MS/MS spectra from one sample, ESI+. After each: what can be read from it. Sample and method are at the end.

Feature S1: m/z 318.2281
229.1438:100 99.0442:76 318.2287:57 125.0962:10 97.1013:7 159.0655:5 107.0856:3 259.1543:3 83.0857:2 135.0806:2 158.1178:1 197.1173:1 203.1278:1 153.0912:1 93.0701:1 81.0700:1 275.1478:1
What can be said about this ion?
Best ion formula, uncertain: C16H32NO5+. This ion alone may not settle the call. RT 333 s.
Assigned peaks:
  318.2287 C16H32NO5+ (precursor)
  229.1438 C12H21O4+ (C4H11NO lost)
  159.0655 C7H11O4+
  125.0962 C8H13O+
  99.0442 C5H7O2+
  97.1013 C7H13+

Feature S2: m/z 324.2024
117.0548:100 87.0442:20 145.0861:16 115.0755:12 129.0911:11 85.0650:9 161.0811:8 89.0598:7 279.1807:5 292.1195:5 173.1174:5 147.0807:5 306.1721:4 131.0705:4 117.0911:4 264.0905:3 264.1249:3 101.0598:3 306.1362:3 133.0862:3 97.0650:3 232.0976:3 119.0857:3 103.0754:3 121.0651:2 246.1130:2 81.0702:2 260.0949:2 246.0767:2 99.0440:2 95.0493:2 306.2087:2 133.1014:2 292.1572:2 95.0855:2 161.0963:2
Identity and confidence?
Ion C14H30NO7+, likely [M+NH4]+ of C14H26O7; structure open. RT 342 s.
Assigned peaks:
  279.1807 C13H27O6+ (CH3NO lost)
  173.1174 C9H17O3+
  161.0811 C7H13O4+
  147.0807 C10H11O+
  145.0861 C7H13O3+
  129.0911 C7H13O2+
  117.0548 C5H9O3+
  115.0755 C6H11O2+
  89.0598 C4H9O2+
  87.0442 C4H7O2+
  85.0650 C5H9O+

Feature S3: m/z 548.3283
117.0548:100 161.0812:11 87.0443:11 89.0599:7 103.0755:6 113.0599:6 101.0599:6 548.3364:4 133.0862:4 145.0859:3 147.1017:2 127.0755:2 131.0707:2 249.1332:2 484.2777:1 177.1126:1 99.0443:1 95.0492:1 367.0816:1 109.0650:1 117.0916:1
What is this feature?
Ion C23H50NO13+, likely [M+NH4]+ of C23H46O13; structure open. RT 345 s.
Assigned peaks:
  161.0812 C7H13O4+
  117.0548 C5H9O3+
  113.0599 C6H9O2+
  103.0755 C5H11O2+
  101.0599 C5H9O2+
  89.0599 C4H9O2+
  87.0443 C4H7O2+
Possible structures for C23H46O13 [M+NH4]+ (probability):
  COC(=O)COCCOCCOCCOCCOCCOCCOCCOCCOCCOCCO (0.11)
  O=C(O)CCOCCOCCOCCOCCOCCOCCOCCOCCOCCOCCO (0.04)
  not listed (0.85)

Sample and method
Source given for the study: environmental samples
Mass spectrometer: Q Exactive
Sample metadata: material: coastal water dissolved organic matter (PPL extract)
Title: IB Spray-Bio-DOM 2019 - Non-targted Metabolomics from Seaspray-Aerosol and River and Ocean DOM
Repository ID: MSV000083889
